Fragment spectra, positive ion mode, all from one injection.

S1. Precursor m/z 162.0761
88.076 3
103.039 3
116.071 100 C5H10NO2+ (CH2O2 lost)
121.076 2
122.084 2
138.993 4
144.066 8 C6H10NO3+ (H2O lost)
147.079 2
162.077 18 C6H12NO4+ (precursor)
Best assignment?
Ion C6H12NO4+, likely [M+H]+ of C6H11NO4; structure open. (p = 0.89). It comes off at 780 s.

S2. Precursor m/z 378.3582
83.086 1
85.101 13 C6H13+
89.060 100
97.101 3
99.116 1
107.070 5 C4H11O3+
111.117 1
133.086 22
151.097 60 C6H15O4+
299.294 1
314.761 1
314.822 2
314.861 2
314.894 2
361.332 13 C21H45O4+ (NH3 lost)
Identity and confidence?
Ion C21H48NO4+, likely [M+NH4]+ of C21H44O4; structure open. (p = 0.99). It comes off at 687 s.
Chance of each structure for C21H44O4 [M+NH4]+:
0.62 2-[2-(2-pentadecoxyethoxy)ethoxy]ethanol, CCCCCCCCCCCCCCCOCCOCCOCCO
0.38 something else

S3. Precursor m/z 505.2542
81.070 1
83.086 7 C6H11+
90.977 2
95.086 1
97.101 6 C7H13+
111.117 3
115.037 2
120.966 2
176.993 29 C3H7NaO5P+
195.003 100 C3H9NaO6P+
213.001 3
269.041 3
311.258 31 C19H35O3+
351.252 4
413.207 12 C19H35NaO6P+ (C3H8O3 lost)
431.219 3
487.244 8 C22H41NaO8P+ (H2O lost)
505.254 68 C22H43NaO9P+ (precursor)
Identity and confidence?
Lipid LPG 16:1 (C22H43O9P, [M+Na]+); chains and positions are not fixed. (p = 0.99). It comes off at 780 s.

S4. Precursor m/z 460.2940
85.101 15 C6H13+
89.060 98 C4H9O2+
97.101 3
107.070 5 C4H11O3+
119.085 5 C9H11+
126.923 3
133.086 45 C6H13O3+
151.097 6 C6H15O4+
177.112 8 C8H17O4+
195.123 48 C8H19O5+
218.847 3
257.248 4 C16H33O2+
314.706 4
314.742 5
314.776 4
350.170 4
363.311 100 C20H43O5+ (H3NO3S lost)
Annotation?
Ion C20H46NO8S+, likely [M+NH4]+ of C20H42O8S; structure open. Likely class: Organic sulfuric acids and derivatives. (p = 0.99). It comes off at 717 s.
Chance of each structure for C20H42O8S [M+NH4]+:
0.50 CCCCCCCCCCCCOCCOCCOCCOCCOS(=O)(=O)O
0.50 something else

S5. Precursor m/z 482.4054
85.101 13 C6H13+
89.060 100
97.101 4 C7H13+
119.976 3
133.086 50
177.113 16
271.263 9
283.175 13 C12H27O7+
305.058 4
314.790 5
314.846 9
314.876 6
315.288 4
457.001 4
465.381 25
Best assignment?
Ion C25H56NO7+, likely [M+NH4]+ of C25H52O7; structure open. (p = 0.96). It comes off at 743 s.
Chance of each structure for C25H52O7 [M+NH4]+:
0.30 CCCCCCCCCCCCCOCCOCCOCCOCCOCCOCCO
0.09 CC(C)CCCCCCCCCCOCCOCCOCCOCCOCCOCCO
0.61 something else

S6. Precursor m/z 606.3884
83.086 3
85.102 11 C6H13+
87.044 3
89.060 100 C4H9O2+
97.101 2
111.117 3
117.091 5 C6H13O2+
133.086 54 C6H13O3+
177.112 18 C8H17O4+
221.138 3
271.264 7 C17H35O2+
315.290 7 C19H39O3+
327.202 16 C14H31O8+
446.026 2
495.879 2
509.405 55 C27H57O8+ (H3NO3S lost)
526.432 19
Annotation?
Ion C27H60NO11S+, likely [M+NH4]+ of C27H56O11S; structure open. (p = 0.92). It comes off at 744 s.
Chance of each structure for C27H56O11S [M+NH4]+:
0.47 CCCCCCCCCCCCCOCCOCCOCCOCCOCCOCCOCCOS(=O)(=O)O
0.53 something else

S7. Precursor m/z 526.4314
85.101 9 C6H13+
89.060 100
117.091 6 C6H13O2+
133.086 64
177.112 16
195.123 5 C8H19O5+
239.148 6 C10H23O6+
271.263 8 C17H35O2+
314.807 5
314.855 10
314.886 8
315.289 6
327.202 14 C14H31O8+
400.990 5
509.404 14 C27H57O8+ (NH3 lost)
Annotation?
Ion C27H60NO8+, likely [M+NH4]+ of C27H56O8; structure open. Likely class: Organooxygen compounds. (p = 0.95). It comes off at 744 s.
Chance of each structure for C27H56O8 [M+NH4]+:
0.19 CCCCCCCCCCCCCOCCOCCOCCOCCOCCOCCOCCO
0.10 CCCCCCCCCCCC(C)OCCOCCOCCOCCOCCOCCOCCO (in silico)
0.71 something else

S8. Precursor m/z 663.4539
158.876 2
226.816 3
248.000 2
314.690 5
314.730 4
314.767 5
314.796 3
327.079 20
383.140 33 C22H24O4P+
439.204 55 C26H32O4P+
495.266 100 C30H40O4P+
551.328 41 C34H48O4P+
607.393 26 C38H56O4P+ (C4H8 lost)
648.059 2
663.450 8 C42H64O4P+ (precursor)
Which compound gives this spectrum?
Putatively Tris(2,4-di-tert-butylphenyl)phosphate (C42H63O4P, [M+H]+): CC(C)(C)c1ccc(OP(=O)(Oc2ccc(C(C)(C)C)cc2C(C)(C)C)Oc2ccc(C(C)(C)C)cc2C(C)(C)C)c(C(C)(C)C)c1. It comes off at 773 s.

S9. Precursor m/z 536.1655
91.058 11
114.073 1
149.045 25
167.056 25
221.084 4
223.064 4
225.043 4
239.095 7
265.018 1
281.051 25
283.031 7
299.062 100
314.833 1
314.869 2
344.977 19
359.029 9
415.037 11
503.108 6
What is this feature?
Not annotated. It comes off at 716 s.

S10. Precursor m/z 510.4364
85.101 14 C6H13+
89.060 100
97.101 7 C7H13+
111.117 3
117.091 4 C6H13O2+
133.086 61
177.113 11
283.176 14 C12H27O7+
287.181 3
299.293 4
302.308 3
493.414 15
What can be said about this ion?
Ion C27H60NO7+, likely [M+NH4]+ of C27H56O7; structure open. (p = 0.98). It comes off at 686 s.
Chance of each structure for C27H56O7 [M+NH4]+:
0.50 CCCCCCCCCCCCCCCOCCOCCOCCOCCOCCOCCO
0.50 something else

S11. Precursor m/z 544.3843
84.045 8 C4H6NO+
100.039 5 C4H6NO2+
102.055 26 C4H8NO2+
128.034 12 C5H6NO3+
146.045 12 C5H8NO4+
158.118 40 C8H16NO2+
202.108 7 C9H16NO4+
228.087 5 C10H14NO5+
268.227 8 C16H30NO2+
274.092 11 C11H16NO7+
284.150 6 C14H22NO5+
286.165 6 C14H24NO5+
330.155 34 C15H24NO7+
342.301 21 C20H40NO3+
386.218 100 C19H32NO7+
388.306 5 C21H42NO5+
444.368 20 C25H50NO5+
470.311 12 C25H44NO7+ (C4H10O lost)
What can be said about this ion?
Tentative composition C29H54NO8+. (p = 0.89). It comes off at 668 s.

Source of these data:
Source given for the study: Ocean Environmental Samples
Instrument: Q Exactive
Method: Q Exactive
Setting: ocean, CCE P2107 cruise
Data set: 220420 CCEP2107JA EnvMetabOrbi
Keywords: Ocean
